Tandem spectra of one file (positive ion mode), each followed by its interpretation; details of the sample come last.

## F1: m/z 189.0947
[189.095,0.834](C9H17O2S+ precursor) [171.084,0.179](C9H15OS+ (H2O lost)) [147.931,0.072] [125.096,0.162](C8H13O+ (CH4OS lost)) [123.081,1.000](C8H11O+ (CH6OS lost)) [106.905,0.084] [97.102,0.131](C7H13+ (C2H4O2S lost)) [95.086,0.398](C7H11+ (C2H6O2S lost)) [81.071,0.327](C6H9+) [61.012,0.159](C2H5S+)
Assignment: Composition C9H17O2S+; not identified further. Confidence 0.98. RT 14.5 min.

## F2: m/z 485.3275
[201.165,1.000](C15H21+) [187.149,0.966](C14H19+) [175.149,0.987](C13H19+) [173.133,0.947](C13H17+) [159.117,0.851](C12H15+) [147.117,0.690](C11H15+) [145.102,0.705](C11H13+) [119.086,0.764](C9H11+) [107.086,0.639](C8H11+) [95.086,0.838](C7H11+)
Assignment: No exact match. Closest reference: Arjungenin, CC1(C)CCC2(C(=O)O)CCC3(C)C(=CCC4C5(C)CC(O)C(O)C(C)(CO)C5CCC43C)C2C1O ([M+H-H2O]+ 487.3418), shifted by -2.0157 (-H2). 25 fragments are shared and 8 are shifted. That gives C30H45O5+. The scaffold is a hypothesis. RT 14.6 min.

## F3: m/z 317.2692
[263.238,0.446](C18H31O+ (3 H2O lost)) [245.227,0.503](C18H29+ (H8O4 lost)) [149.133,0.310](C11H17+) [111.117,0.500](C8H15+) [109.102,0.374](C8H13+) [97.102,1.000](C7H13+) [95.086,0.433](C7H11+) [83.086,0.715](C6H11+) [81.071,0.422](C6H9+) [69.071,0.565]
Assignment: Level 3: related to the [M+H]+ ion of 8-hydroxy-8-(3-octyloxiran-2-yl)octanoic acid, CCCCCCCCC1OC1C(O)CCCCCCC(=O)O, with +H2 (+2.0157 Da). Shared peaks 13, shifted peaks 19. Ion C18H37O4+, neutral C18H36O4. The scaffold is a hypothesis. RT 14.6 min.

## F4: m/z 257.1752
[239.165,0.720](C14H23O3+ (H2O lost)) [221.154,1.000](C14H21O2+ (2 H2O lost)) [193.159,0.390](C13H21O+ (CH2O2 + H2O lost)) [175.149,0.409](C13H19+ (CH6O4 lost)) [161.133,0.321](C12H17+ (C2H8O4 lost)) [137.097,0.295](C9H13O+) [123.081,0.310](C8H11O+) [109.102,0.445](C8H13+) [95.086,0.574](C7H11+) [81.071,0.397](C6H9+)
Assignment: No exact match. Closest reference: Acaranoic acid, CCCCCCCCCCC1CC(C(=O)O)C(C)C(=O)O1 ([M+H]+ 299.2217), shifted by -42.0470 (-C3H6). (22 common, 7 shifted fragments) So [M+H]+ of C14H24O4. The link is tentative. RT 14.7 min.

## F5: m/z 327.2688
[327.269,1.000](C23H35O+ precursor) [309.259,0.429](C23H33+ (H2O lost)) [291.196,0.232] [215.180,0.944](C16H23+) [123.081,0.222](C8H11O+) [121.102,0.215](C9H13+) [107.086,0.215](C8H11+) [98.985,0.325] [95.086,0.234](C7H11+) [89.060,0.243]
Assignment: Composition C23H35O+; not identified further. Confidence 0.91. RT 14.6 min.

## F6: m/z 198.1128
[156.102,1.000](C8H14NO2+ (C2H2O lost)) [154.123,0.346](C9H16NO+ (CO2 lost)) [142.050,0.202](C6H8NO3+ (C4H8 lost)) [123.081,0.095](C8H11O+ (C2H5NO2 lost)) [121.102,0.151](C9H13+ (CH3NO3 lost)) [95.086,0.134](C7H11+) [84.082,0.390](C5H10N+) [81.071,0.069](C6H9+) [69.071,0.081](C5H9+) [57.071,0.099](C4H9+)
Assignment: Composition C10H16NO3+; not identified further. Confidence 1.00. RT 14.5 min.

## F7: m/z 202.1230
[202.123,1.000](C13H16NO+ precursor) [160.113,0.068](C11H14N+ (C2H2O lost)) [146.097,0.146](C10H12N+ (C3H4O lost)) [146.060,0.037](C9H8NO+ (C4H8 lost)) [118.066,0.038](C8H8N+ (C5H8O lost)) [95.086,0.015](C7H11+) [86.097,0.048](C5H12N+) [85.066,0.281](C5H9O+) [71.050,0.025](C4H7O+) [57.071,0.360](C4H9+)
Assignment: Ion C13H16NO+, likely [M+H]+ of C13H15NO; structure open. Confidence 0.97. RT 14.5 min.

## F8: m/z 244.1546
[209.154,0.046] [198.149,0.102](C11H20NO2+ (CH2O2 lost)) [185.097,0.145] [132.102,0.176](C6H14NO2+) [109.102,0.045](C8H13+) [95.086,0.057](C7H11+) [86.097,1.000](C5H12N+) [85.066,0.234](C5H9O+) [57.071,0.302](C4H9+)
Assignment: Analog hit: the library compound | CCCCC(=O)NC(CC(C)C)C(=O)O | [M+H]+ | delta +27.9949 | +CO. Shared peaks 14, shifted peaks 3. Ion C12H22NO4+, neutral C12H21NO4. The link is tentative. RT 14.5 min.

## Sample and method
Sample origin: Mus musculus
Acquired on: Q-Exactive
Study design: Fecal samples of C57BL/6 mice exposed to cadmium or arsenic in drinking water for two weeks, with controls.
Material: feces
Time: 2 weeks exposure
Strain: C57BL/6
Method: nanoLC Q-Exactive positive DDA
Medium: drinking water
Project: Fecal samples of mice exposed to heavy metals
